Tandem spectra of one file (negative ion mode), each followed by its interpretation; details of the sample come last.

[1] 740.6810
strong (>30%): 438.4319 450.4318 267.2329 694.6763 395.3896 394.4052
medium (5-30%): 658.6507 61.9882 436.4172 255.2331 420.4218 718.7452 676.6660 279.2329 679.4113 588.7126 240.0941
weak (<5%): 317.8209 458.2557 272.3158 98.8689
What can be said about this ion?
Precursor ion composition C45H90NO6-; no structure assigned. Elutes at 26.8 min. Energy setting: 30.
Peak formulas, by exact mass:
  255.2331: C16H31O2-
  267.2329: C17H31O2-
  279.2329: C18H31O2-
  394.4052: C26H52NO-
  395.3896: C26H51O2-
  420.4218: C28H54NO-
  436.4172: C28H54NO2-
  438.4319: C28H56NO2-
  450.4318: C29H56NO2-
  658.6507: C44H84NO2- loss of CH6O4

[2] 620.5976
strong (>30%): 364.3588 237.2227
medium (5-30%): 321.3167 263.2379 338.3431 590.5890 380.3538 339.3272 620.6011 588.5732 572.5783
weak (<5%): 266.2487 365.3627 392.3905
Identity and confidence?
[M-H]- of Cer 40:1;O2, C40H79NO3; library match, given at the level the spectrum supports. Elutes at 25.4 min. Energy setting: 30.
Peak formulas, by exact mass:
  237.2227: C16H29O-
  263.2379: C18H31O-
  266.2487: C17H32NO-
  321.3167: C22H41O-
  338.3431: C22H44NO-
  339.3272: C22H43O2-
  364.3588: C24H46NO-
  380.3538: C24H46NO2-
  392.3905: C26H50NO-
  572.5783: C39H74NO- loss of CH4O2
  588.5732: C39H74NO2- loss of CH4O
  590.5890: C39H76NO2- loss of CH2O
  620.6011: C40H78NO3- precursor

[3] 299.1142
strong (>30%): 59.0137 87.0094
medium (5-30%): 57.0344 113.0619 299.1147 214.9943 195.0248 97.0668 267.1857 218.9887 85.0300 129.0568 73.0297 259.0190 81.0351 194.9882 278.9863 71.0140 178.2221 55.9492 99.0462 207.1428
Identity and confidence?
The ion is C14H19O7-. (p = 0.91). Elutes at 23.7 min. Energy setting: 30.
Peak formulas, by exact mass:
  57.0344: C3H5O-
  59.0137: C2H3O2-
  71.0140: C3H3O2-
  73.0297: C3H5O2-
  81.0351: C5H5O-
  85.0300: C4H5O2-
  87.0094: C3H3O3-
  97.0668: C6H9O-
  99.0462: C5H7O2-
  113.0619: C6H9O2- loss of C8H10O5
  129.0568: C6H9O3- loss of C8H10O4
  299.1147: C14H19O7- precursor

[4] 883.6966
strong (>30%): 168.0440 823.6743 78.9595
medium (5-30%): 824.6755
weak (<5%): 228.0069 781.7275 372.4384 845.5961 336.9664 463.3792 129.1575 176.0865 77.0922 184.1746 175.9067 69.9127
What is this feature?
[M+HCOO]- of SM 44:3;O2, C49H95N2O6P. (p = 0.97). Elutes at 23.5 min. Energy setting: 30.
Peak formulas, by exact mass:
  78.9595: O3P-
  168.0440: C4H11NO4P-
  228.0069: C8H7NO5P-

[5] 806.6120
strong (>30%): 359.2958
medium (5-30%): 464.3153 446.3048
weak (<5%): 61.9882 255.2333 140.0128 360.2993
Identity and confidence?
Ion C47H85NO7P-, likely [M-H]- of C47H86NO7P; structure open. (p = 0.95). Elutes at 23.7 min. Energy setting: 30.
Peak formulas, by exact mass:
  255.2333: C16H31O2-
  359.2958: C24H39O2-
  446.3048: C23H45NO5P-
  464.3153: C23H47NO6P-

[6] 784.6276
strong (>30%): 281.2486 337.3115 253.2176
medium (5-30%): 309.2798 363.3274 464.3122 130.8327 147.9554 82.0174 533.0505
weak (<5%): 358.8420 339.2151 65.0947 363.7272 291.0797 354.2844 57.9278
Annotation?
Ion C45H87NO7P-, likely [M-H]- of C45H88NO7P; structure open. (p = 0.95). Elutes at 24.8 min. Energy setting: 30.
Peak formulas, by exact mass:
  253.2176: C16H29O2-
  281.2486: C18H33O2-
  291.0797: C15H16O4P-
  309.2798: C20H37O2-
  337.3115: C22H41O2-
  363.3274: C24H43O2-

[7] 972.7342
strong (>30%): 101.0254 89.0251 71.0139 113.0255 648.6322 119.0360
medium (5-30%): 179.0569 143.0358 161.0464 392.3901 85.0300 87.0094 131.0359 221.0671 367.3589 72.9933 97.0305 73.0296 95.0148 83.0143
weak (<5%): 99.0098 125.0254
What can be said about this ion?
The ion is C54H102NO13-. Likely class: Sphingolipids. (p = 0.98). Elutes at 25.5 min. Energy setting: 30.
Peak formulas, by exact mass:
  71.0139: C3H3O2-
  72.9933: C2HO3-
  73.0296: C3H5O2-
  83.0143: C4H3O2-
  85.0300: C4H5O2-
  87.0094: C3H3O3-
  89.0251: C3H5O3-
  95.0148: C5H3O2-
  97.0305: C5H5O2-
  99.0098: C4H3O3-
  101.0254: C4H5O3-
  113.0255: C5H5O3-
  119.0360: C4H7O4-
  131.0359: C5H7O4-
  143.0358: C6H7O4-
  161.0464: C6H9O5-
  179.0569: C6H11O6-
  221.0671: C8H13O7-
  367.3589: C24H47O2-
  392.3901: C26H50NO-
  648.6322: C42H82NO3-

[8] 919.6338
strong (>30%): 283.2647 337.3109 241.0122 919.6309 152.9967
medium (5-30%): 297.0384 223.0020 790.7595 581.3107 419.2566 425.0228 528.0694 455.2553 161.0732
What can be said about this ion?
Ion C49H92O13P-, likely [M-H]- of C49H93O13P; structure open. Likely class: Glycerophospholipids. (p = 0.97). Elutes at 24.0 min. Energy setting: 30.
Peak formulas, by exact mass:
  152.9967: C3H6O5P-
  223.0020: C6H8O7P-
  241.0122: C6H10O8P-
  283.2647: C18H35O2-
  297.0384: C9H14O9P-
  337.3109: C22H41O2-
  419.2566: C21H40O6P-
  581.3107: C27H50O11P-
  919.6309: C49H92O13P- precursor

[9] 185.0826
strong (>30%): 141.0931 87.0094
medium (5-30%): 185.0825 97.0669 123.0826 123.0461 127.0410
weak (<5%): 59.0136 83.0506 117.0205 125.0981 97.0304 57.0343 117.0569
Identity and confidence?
Ion C9H13O4-, likely [M-H]- of C9H14O4; structure open. (p = 0.90). Elutes at 32.8 min. Energy setting: 30.
Peak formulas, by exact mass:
  59.0136: C2H3O2- loss of C7H10O2
  83.0506: C5H7O- loss of C4H6O3
  87.0094: C3H3O3- loss of C6H10O
  97.0669: C6H9O- loss of C3H4O3
  123.0461: C7H7O2- loss of C2H6O2
  123.0826: C8H11O- loss of CH2O3
  127.0410: C6H7O3- loss of C3H6O
  141.0931: C8H13O2- loss of CO2
  185.0825: C9H13O4- precursor

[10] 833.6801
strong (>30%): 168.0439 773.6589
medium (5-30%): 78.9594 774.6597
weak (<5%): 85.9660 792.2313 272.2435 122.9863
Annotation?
[M+HCOO]- of SM 40:0;O2, C45H93N2O6P. (p = 0.92). Elutes at 24.8 min. Energy setting: 30.
Peak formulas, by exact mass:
  78.9594: O3P-
  168.0439: C4H11NO4P-

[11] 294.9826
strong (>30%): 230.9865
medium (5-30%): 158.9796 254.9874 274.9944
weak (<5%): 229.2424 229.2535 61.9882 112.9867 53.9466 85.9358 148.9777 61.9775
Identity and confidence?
Ion C6H3F7NaO4-, likely [M-H+HCOONa]- of C5H3F7O2; structure open. Another ion of the same compound would help confirm this. (p = 0.91). Elutes at 27.2 min. Energy setting: 30.
Peak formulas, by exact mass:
  230.9865: C5H2F6NaO2- loss of CHFO2

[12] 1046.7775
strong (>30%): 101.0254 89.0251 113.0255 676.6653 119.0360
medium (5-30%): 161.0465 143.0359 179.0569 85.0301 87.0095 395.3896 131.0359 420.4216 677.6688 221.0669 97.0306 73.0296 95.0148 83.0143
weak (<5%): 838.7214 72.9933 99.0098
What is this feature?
Ion C57H108NO15-, likely [M+HCOO]- of C56H107NO13; structure open. (p = 0.93). Elutes at 26.5 min. Energy setting: 30.
Peak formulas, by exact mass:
  72.9933: C2HO3-
  73.0296: C3H5O2-
  83.0143: C4H3O2-
  85.0301: C4H5O2-
  87.0095: C3H3O3-
  89.0251: C3H5O3-
  95.0148: C5H3O2-
  99.0098: C4H3O3-
  101.0254: C4H5O3-
  113.0255: C5H5O3-
  119.0360: C4H7O4-
  131.0359: C5H7O4-
  143.0359: C6H7O4-
  161.0465: C6H9O5-
  179.0569: C6H11O6-
  221.0669: C8H13O7-
  395.3896: C26H51O2-
  420.4216: C28H54NO-

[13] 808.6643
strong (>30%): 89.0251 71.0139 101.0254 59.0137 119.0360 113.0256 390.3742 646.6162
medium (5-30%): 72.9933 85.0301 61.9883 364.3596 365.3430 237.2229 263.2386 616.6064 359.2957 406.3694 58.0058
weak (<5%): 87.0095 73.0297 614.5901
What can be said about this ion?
The ion is C48H90NO8-. (p = 0.94). Elutes at 23.9 min. Energy setting: 30.
Peak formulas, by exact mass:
  59.0137: C2H3O2-
  71.0139: C3H3O2-
  72.9933: C2HO3-
  73.0297: C3H5O2-
  85.0301: C4H5O2-
  87.0095: C3H3O3-
  89.0251: C3H5O3-
  101.0254: C4H5O3-
  119.0360: C4H7O4-
  237.2229: C16H29O-
  263.2386: C18H31O-
  359.2957: C24H39O2-
  364.3596: C24H46NO-
  365.3430: C24H45O2-
  390.3742: C26H48NO-
  406.3694: C26H48NO2-
  614.5901: C41H76NO2- loss of C7H14O6
  616.6064: C41H78NO2- loss of C7H12O6
  646.6162: C42H80NO3- loss of C6H10O5

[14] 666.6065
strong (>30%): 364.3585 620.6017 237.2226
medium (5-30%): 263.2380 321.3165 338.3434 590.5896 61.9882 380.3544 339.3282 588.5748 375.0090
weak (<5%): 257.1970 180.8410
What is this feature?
The ion is C41H80NO5-. (p = 1.00). Elutes at 25.5 min. Energy setting: 30.
Peak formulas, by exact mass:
  237.2226: C16H29O-
  263.2380: C18H31O-
  321.3165: C22H41O-
  338.3434: C22H44NO-
  339.3282: C22H43O2-
  364.3585: C24H46NO-
  380.3544: C24H46NO2-
  588.5748: C39H74NO2- loss of C2H6O3
  590.5896: C39H76NO2- loss of C2H4O3
  620.6017: C40H78NO3- loss of CH2O2

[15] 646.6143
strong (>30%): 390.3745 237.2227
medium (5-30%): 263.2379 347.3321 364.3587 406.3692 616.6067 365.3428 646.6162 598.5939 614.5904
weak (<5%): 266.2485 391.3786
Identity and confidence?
The ion is C42H80NO3-. (p = 1.00). Elutes at 24.9 min. Energy setting: 30.
Peak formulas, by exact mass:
  237.2227: C16H29O-
  263.2379: C18H31O-
  266.2485: C17H32NO-
  347.3321: C24H43O-
  364.3587: C24H46NO-
  365.3428: C24H45O2-
  390.3745: C26H48NO-
  406.3692: C26H48NO2-
  598.5939: C41H76NO- loss of CH4O2
  614.5904: C41H76NO2- loss of CH4O
  616.6067: C41H78NO2- loss of CH2O
  646.6162: C42H80NO3- precursor

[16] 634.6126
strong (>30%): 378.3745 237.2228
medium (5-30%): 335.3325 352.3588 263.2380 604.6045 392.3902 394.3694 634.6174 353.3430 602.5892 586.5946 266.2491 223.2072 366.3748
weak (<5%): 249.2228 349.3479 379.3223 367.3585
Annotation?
Ion C41H80NO3-, likely [M-H]- of C41H81NO3; structure open. (p = 0.99). Elutes at 26.0 min. Energy setting: 30.
Peak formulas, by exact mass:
  223.2072: C15H27O-
  237.2228: C16H29O-
  249.2228: C17H29O-
  263.2380: C18H31O-
  266.2491: C17H32NO-
  335.3325: C23H43O-
  352.3588: C23H46NO-
  353.3430: C23H45O2-
  366.3748: C24H48NO-
  378.3745: C25H48NO-
  392.3902: C26H50NO-
  394.3694: C25H48NO2-
  586.5946: C40H76NO- loss of CH4O2
  602.5892: C40H76NO2- loss of CH4O
  604.6045: C40H78NO2- loss of CH2O
  634.6174: C41H80NO3- precursor

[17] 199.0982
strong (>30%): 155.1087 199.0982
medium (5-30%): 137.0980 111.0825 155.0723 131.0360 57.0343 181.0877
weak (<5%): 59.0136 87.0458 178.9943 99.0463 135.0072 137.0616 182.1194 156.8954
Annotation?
The ion is C10H15O4-. (p = 1.00). Elutes at 26.8 min. Energy setting: 30.
Peak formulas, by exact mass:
  57.0343: C3H5O- loss of C7H10O3
  111.0825: C7H11O- loss of C3H4O3
  131.0360: C5H7O4- loss of C5H8
  137.0980: C9H13O- loss of CH2O3
  155.0723: C8H11O3- loss of C2H4O
  155.1087: C9H15O2- loss of CO2
  181.0877: C10H13O3- loss of H2O
  199.0982: C10H15O4- precursor

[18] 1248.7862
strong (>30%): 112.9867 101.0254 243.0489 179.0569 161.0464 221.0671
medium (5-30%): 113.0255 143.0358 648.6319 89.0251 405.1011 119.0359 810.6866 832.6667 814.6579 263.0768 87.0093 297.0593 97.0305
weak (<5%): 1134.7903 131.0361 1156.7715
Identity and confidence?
The ion is C62H115NNaO22-. Another ion of the same compound would help confirm this. (p = 0.96). Elutes at 25.2 min. Energy setting: 30.
Peak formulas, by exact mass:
  87.0093: C3H3O3-
  89.0251: C3H5O3-
  97.0305: C5H5O2-
  101.0254: C4H5O3-
  112.9867: C2H2NaO4-
  113.0255: C5H5O3-
  119.0359: C4H7O4-
  131.0361: C5H7O4-
  143.0358: C6H7O4-
  161.0464: C6H9O5-
  179.0569: C6H11O6-
  221.0671: C8H13O7-
  243.0489: C8H12NaO7-
  263.0768: C10H15O8-
  297.0593: C11H14NaO8-
  405.1011: C14H22NaO12-
  810.6866: C48H92NO8-

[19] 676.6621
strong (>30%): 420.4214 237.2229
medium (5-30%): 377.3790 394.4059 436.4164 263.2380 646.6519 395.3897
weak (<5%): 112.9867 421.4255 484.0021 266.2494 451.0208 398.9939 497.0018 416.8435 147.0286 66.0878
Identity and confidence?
The ion is C44H86NO3-. Likely class: Sphingolipids. (p = 0.99). Elutes at 27.2 min. Energy setting: 30.
Peak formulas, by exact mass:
  237.2229: C16H29O-
  263.2380: C18H31O-
  266.2494: C17H32NO-
  377.3790: C26H49O-
  394.4059: C26H52NO-
  395.3897: C26H51O2-
  420.4214: C28H54NO-
  436.4164: C28H54NO2-
  646.6519: C43H84NO2- loss of CH2O

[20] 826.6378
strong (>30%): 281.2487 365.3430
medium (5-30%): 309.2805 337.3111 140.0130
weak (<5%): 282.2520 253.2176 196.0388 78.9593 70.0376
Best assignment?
Head-group and chain ions give phosphatidylethanolamine: PE 18:1_24:1, C47H90NO8P, [M-H]-. Elutes at 25.1 min. Energy setting: 30.
Peak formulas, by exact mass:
  253.2176: C16H29O2-
  281.2487: C18H33O2-
  309.2805: C20H37O2-
  337.3111: C22H41O2-
  365.3430: C24H45O2-

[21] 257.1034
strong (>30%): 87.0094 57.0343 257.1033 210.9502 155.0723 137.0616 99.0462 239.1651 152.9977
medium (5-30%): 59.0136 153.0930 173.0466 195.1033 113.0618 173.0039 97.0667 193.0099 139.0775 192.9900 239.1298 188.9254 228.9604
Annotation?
The ion is C12H17O6-. (p = 0.99). Elutes at 32.7 min. Energy setting: 30.
Peak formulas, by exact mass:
  57.0343: C3H5O-
  59.0136: C2H3O2- loss of C10H14O4
  87.0094: C3H3O3- loss of C9H14O3
  97.0667: C6H9O- loss of C6H8O5
  99.0462: C5H7O2- loss of C7H10O4
  113.0618: C6H9O2- loss of C6H8O4
  137.0616: C8H9O2- loss of C4H8O4
  139.0775: C8H11O2- loss of C4H6O4
  153.0930: C9H13O2- loss of C3H4O4
  155.0723: C8H11O3- loss of C4H6O3
  173.0466: C7H9O5- loss of C5H8O
  195.1033: C11H15O3- loss of CH2O3
  257.1033: C12H17O6- precursor

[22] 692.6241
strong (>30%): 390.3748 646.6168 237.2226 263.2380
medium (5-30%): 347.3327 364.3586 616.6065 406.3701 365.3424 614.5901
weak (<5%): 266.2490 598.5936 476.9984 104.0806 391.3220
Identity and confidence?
The ion is C43H82NO5-. (p = 1.00). Elutes at 25.1 min. Energy setting: 30.
Peak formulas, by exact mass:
  237.2226: C16H29O-
  263.2380: C18H31O-
  347.3327: C24H43O-
  364.3586: C24H46NO-
  365.3424: C24H45O2-
  390.3748: C26H48NO-
  406.3701: C26H48NO2-
  614.5901: C41H76NO2- loss of C2H6O3
  616.6065: C41H78NO2- loss of C2H4O3
  646.6168: C42H80NO3- loss of CH2O2

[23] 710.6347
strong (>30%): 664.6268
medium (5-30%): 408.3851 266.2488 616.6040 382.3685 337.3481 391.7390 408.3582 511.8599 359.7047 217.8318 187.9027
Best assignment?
The ion is C43H84NO6-. (p = 1.00). Elutes at 26.1 min. Energy setting: 30.
Peak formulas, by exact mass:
  266.2488: C17H32NO-
  337.3481: C23H45O-
  382.3685: C24H48NO2-
  408.3851: C26H50NO2-
  616.6040: C41H78NO2- loss of C2H6O4
  664.6268: C42H82NO4- loss of CH2O2

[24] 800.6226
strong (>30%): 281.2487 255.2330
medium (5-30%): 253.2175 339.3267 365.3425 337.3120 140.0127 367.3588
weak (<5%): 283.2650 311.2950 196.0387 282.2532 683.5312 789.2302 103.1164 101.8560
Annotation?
Ion C45H87NO8P-, likely [M-H]- of C45H88NO8P; structure open. Likely class: Glycerophospholipids. (p = 0.96). Elutes at 25.4 min. Energy setting: 30.
Peak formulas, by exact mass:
  140.0127: C2H7NO4P-
  253.2175: C16H29O2-
  255.2330: C16H31O2-
  281.2487: C18H33O2-
  337.3120: C22H41O2-
  339.3267: C22H43O2-
  365.3425: C24H45O2-
  367.3588: C24H47O2-

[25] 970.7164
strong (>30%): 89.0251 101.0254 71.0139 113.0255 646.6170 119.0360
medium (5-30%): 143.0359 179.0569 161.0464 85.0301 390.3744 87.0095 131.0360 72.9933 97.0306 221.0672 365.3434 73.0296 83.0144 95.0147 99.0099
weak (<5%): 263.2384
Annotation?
Ion C54H100NO13-, likely [M-H]- of C54H101NO13; structure open. (p = 0.94). Elutes at 23.4 min. Energy setting: 30.
Peak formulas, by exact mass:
  71.0139: C3H3O2-
  72.9933: C2HO3-
  73.0296: C3H5O2-
  83.0144: C4H3O2-
  85.0301: C4H5O2-
  87.0095: C3H3O3-
  89.0251: C3H5O3-
  95.0147: C5H3O2-
  97.0306: C5H5O2-
  101.0254: C4H5O3-
  119.0360: C4H7O4-
  131.0360: C5H7O4-
  143.0359: C6H7O4-
  161.0464: C6H9O5-
  179.0569: C6H11O6-
  221.0672: C8H13O7-
  263.2384: C18H31O-
  365.3434: C24H45O2-
  390.3744: C26H48NO-
  646.6170: C42H80NO3-

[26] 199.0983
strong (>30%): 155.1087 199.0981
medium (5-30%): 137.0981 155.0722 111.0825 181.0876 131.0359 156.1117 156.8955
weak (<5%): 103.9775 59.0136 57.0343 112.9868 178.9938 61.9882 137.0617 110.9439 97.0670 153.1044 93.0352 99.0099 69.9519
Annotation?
Ion C10H15O4-, likely [M-H]- of C10H16O4; structure open. (p = 0.91). Elutes at 31.2 min. Energy setting: 30.
Ranked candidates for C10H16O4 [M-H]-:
  2,7-dimethyloct-4-enedioic acid, CC(CC=CCC(C)C(=O)O)C(=O)O 5%
  2,6R-Dimethyl-2E-octen-1,8-dioic acid, CC(=CCCC(C)CC(=O)O)C(=O)O 5%
  none of these 90%
Peak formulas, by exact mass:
  59.0136: C2H3O2- loss of C8H12O2
  111.0825: C7H11O- loss of C3H4O3
  131.0359: C5H7O4- loss of C5H8
  137.0981: C9H13O- loss of CH2O3
  155.0722: C8H11O3- loss of C2H4O
  155.1087: C9H15O2- loss of CO2
  181.0876: C10H13O3- loss of H2O
  199.0981: C10H15O4- precursor

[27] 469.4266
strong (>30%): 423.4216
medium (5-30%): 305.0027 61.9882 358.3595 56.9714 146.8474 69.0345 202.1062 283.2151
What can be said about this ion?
The ion is C29H57O4-. (p = 0.98). Elutes at 24.0 min. Energy setting: 30.
Peak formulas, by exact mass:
  69.0345: C4H5O-
  423.4216: C28H55O2- loss of CH2O2

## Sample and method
Source: Homo sapiens
Acquired on: Thermo Q Exactive Orbitrap
Study design: Untargeted lipidomics of MiaPaCa-2 pancreatic cancer cells compared between control and cystine limitation stress adapted (CLSA) cells. The study asks how chronic cystine limitation reprograms lipid metabolism.
Sample metadata: material: pancreatic cancer cells; strain: MiaPaCa-2; extract: methanol/MTBE/water lipid extraction (upper MTBE phase); chromatography: Reversed phase; Cadenza CD-C18 HPLC column (3.0 μm) 2.0 mm i.d. x 150 mm length (Imtakt, CD025)
Study: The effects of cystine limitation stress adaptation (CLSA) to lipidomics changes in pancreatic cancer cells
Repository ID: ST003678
